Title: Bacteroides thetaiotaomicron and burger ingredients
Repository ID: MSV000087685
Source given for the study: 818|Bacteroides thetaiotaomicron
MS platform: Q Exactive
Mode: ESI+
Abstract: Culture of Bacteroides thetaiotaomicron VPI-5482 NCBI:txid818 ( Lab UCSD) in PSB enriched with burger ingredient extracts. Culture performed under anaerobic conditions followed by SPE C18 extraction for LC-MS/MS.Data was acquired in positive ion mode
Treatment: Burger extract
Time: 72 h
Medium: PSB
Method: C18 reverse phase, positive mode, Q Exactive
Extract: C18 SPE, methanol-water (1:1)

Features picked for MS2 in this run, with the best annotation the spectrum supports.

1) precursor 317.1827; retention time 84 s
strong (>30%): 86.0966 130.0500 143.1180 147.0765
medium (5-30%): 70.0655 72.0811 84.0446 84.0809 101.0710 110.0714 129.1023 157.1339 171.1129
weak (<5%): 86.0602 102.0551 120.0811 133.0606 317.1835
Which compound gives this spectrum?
C13H25N4O5+; most likely C13H24N4O5 as [M+H]+. No structure assigned.
Assigned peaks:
  317.1835 = precursor
  171.1129 = C8H15N2O2+
  157.1339 = C8H17N2O+
  147.0765 = C5H11N2O3+
  143.1180 = C7H15N2O+
  130.0500 = C5H8NO3+
  129.1023 = C6H13N2O+
  110.0714 = C5H8N3+
  101.0710 = C4H9N2O+
  86.0966 = C5H12N+
  84.0809 = C5H10N+
  84.0446 = C4H6NO+
  72.0811 = C4H10N+
  70.0655 = C4H8N+
Structure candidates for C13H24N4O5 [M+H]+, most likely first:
  0.17 Gly-Leu-Gln, CC(C)CC(NC(=O)CN)C(=O)NC(CCC(N)=O)C(=O)O
  0.12 Gly-Ile-Gln, CCC(C)C(NC(=O)CN)C(=O)NC(CCC(N)=O)C(=O)O
  0.71 not listed

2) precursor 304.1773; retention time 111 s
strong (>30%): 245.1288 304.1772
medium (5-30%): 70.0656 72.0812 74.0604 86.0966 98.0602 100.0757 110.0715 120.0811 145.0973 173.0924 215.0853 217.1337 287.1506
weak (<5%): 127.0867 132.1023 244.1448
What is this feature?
Best ion formula, uncertain: C15H22N5O2+.
Assigned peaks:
  304.1772 = precursor
  287.1506 = C15H19N4O2+ loss of NH3
  245.1288 = C14H17N2O2+ loss of CH5N3
  244.1448 = C14H18N3O+ loss of CH4N2O
  217.1337 = C13H17N2O+ loss of C2H5N3O
  145.0973 = C6H13N2O2+
  132.1023 = C6H14NO2+
  127.0867 = C6H11N2O+
  120.0811 = C8H10N+
  110.0715 = C5H8N3+
  100.0757 = C5H10NO+
  98.0602 = C5H8NO+
  86.0966 = C5H12N+
  74.0604 = C3H8NO+
  72.0812 = C4H10N+
  70.0656 = C4H8N+
Structure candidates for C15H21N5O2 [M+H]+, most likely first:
  0.17 N=C(N)NCCCC1NC(=O)C(Cc2ccccc2)NC1=O
  0.83 not listed

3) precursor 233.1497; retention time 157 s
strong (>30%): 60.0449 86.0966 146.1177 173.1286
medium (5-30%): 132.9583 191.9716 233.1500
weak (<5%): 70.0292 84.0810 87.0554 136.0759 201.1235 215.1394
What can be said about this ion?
The ion is C10H21N2O4+. Likely class: Carboxylic acids and derivatives.
Assigned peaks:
  233.1500 = precursor
  215.1394 = C10H19N2O3+ loss of H2O
  201.1235 = C9H17N2O3+ loss of CH4O
  173.1286 = C8H17N2O2+ loss of C2H4O2
  146.1177 = C7H16NO2+ loss of C3H5NO2
  87.0554 = C3H7N2O+
  86.0966 = C5H12N+
  60.0449 = C2H6NO+

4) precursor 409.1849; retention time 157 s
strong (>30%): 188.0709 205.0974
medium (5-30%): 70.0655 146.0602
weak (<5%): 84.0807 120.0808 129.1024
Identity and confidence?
No annotation.

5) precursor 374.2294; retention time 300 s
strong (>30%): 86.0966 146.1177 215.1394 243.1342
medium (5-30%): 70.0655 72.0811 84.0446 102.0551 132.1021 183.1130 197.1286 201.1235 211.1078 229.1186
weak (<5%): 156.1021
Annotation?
C17H32N3O6+; most likely C17H31N3O6 as [M+H]+. No structure assigned.
Assigned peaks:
  243.1342 = C11H19N2O4+
  229.1186 = C10H17N2O4+
  215.1394 = C10H19N2O3+
  211.1078 = C10H15N2O3+
  201.1235 = C9H17N2O3+
  197.1286 = C10H17N2O2+
  183.1130 = C9H15N2O2+
  146.1177 = C7H16NO2+
  132.1021 = C6H14NO2+
  102.0551 = C4H8NO2+
  86.0966 = C5H12N+
  84.0446 = C4H6NO+
  72.0811 = C4H10N+
  70.0655 = C4H8N+

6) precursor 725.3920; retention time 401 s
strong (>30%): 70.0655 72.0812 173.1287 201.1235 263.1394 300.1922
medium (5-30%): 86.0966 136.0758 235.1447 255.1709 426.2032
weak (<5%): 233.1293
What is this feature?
C37H53N6O9+; most likely C37H52N6O9 as [M+H]+. No structure assigned. Likely class: Carboxylic acids and derivatives.
Assigned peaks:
  426.2032 = C23H28N3O5+
  300.1922 = C14H26N3O4+
  263.1394 = C14H19N2O3+
  255.1709 = C13H23N2O3+
  235.1447 = C13H19N2O2+
  201.1235 = C9H17N2O3+
  173.1287 = C8H17N2O2+
  136.0758 = C8H10NO+
  86.0966 = C5H12N+
  72.0812 = C4H10N+
  70.0655 = C4H8N+
Structure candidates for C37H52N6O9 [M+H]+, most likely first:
  0.17 CC(C)CC(NC(=O)C(N)CO)C(=O)NC(C(=O)NC(Cc1ccc(O)cc1)C(=O)N1CCCC1C(=O)NC(Cc1ccccc1)C(=O)O)C(C)C (in silico)
  0.05 CCC(C)C(NC(=O)C(N)CO)C(=O)NC(C(=O)NC(Cc1ccc(O)cc1)C(=O)N1CCCC1C(=O)NC(Cc1ccccc1)C(=O)O)C(C)C (in silico)
  0.78 not listed

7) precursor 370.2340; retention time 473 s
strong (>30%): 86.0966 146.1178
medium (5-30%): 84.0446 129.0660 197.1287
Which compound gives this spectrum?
C18H32N3O5+; most likely C18H31N3O5 as [M+H]+. No structure assigned.
Assigned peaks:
  197.1287 = C10H17N2O2+
  146.1178 = C7H16NO2+
  129.0660 = C5H9N2O2+
  86.0966 = C5H12N+
  84.0446 = C4H6NO+
Structure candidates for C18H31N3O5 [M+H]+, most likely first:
  0.06 CCC(C)C(NC(=O)C1CCC(=O)N1)C(=O)NC(CC(C)C)C(=O)OC (in silico)
  0.04 CCC(C)C(NC(=O)C1CCC(=O)N1)C(=O)NC(C(=O)OC)C(C)CC (in silico)
  0.90 not listed

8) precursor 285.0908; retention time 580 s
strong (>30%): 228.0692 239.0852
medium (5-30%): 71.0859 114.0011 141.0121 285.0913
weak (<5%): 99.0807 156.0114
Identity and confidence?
C12H17N2O4S+; most likely C12H16N2O4S as [M+H]+. No structure assigned. Likely class: Carboxylic acids and derivatives.
Assigned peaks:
  285.0913 = precursor
  239.0852 = C11H15N2O2S+ loss of CH2O2
  228.0692 = C10H14NO3S+ loss of C2H3NO
  141.0121 = C5H5N2OS+
  114.0011 = C4H4NOS+
  99.0807 = C6H11O+
  71.0859 = C5H11+
Structure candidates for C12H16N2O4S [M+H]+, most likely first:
  0.15 CCCCCC(=O)c1nc(C(=O)NCC(=O)O)cs1 (in silico)
  0.85 not listed

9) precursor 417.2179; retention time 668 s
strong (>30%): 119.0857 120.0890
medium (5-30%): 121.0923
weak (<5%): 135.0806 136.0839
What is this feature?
C26H29N2O3+ fits the precursor and fragments; [M+H]+ of C26H28N2O3. Structure not assigned.
Assigned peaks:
  135.0806 = C9H11O+
  119.0857 = C9H11+

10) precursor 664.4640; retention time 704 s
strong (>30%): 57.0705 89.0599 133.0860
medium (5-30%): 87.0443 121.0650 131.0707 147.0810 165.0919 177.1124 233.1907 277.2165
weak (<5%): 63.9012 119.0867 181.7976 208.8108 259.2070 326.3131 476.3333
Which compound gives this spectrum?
C34H66NO11+; most likely C34H62O11 as [M+NH4]+. No structure assigned.
Assigned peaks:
  277.2165 = C18H29O2+
  259.2070 = C18H27O+
  233.1907 = C16H25O+
  177.1124 = C8H17O4+
  165.0919 = C10H13O2+
  147.0810 = C10H11O+
  133.0860 = C6H13O3+
  131.0707 = C6H11O3+
  121.0650 = C8H9O+
  89.0599 = C4H9O2+
  87.0443 = C4H7O2+
  57.0705 = C4H9+
Structure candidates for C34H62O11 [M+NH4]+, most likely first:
  0.48 Oxtoxynol-10, CC(C)(C)CC(C)(C)c1ccc(OCCOCCOCCOCCOCCOCCOCCOCCOCCOCCO)cc1
  0.10 CCCCCCCCc1ccc(OCCOCCOCCOCCOCCOCCOCCOCCOCCOCCO)cc1
  0.42 not listed
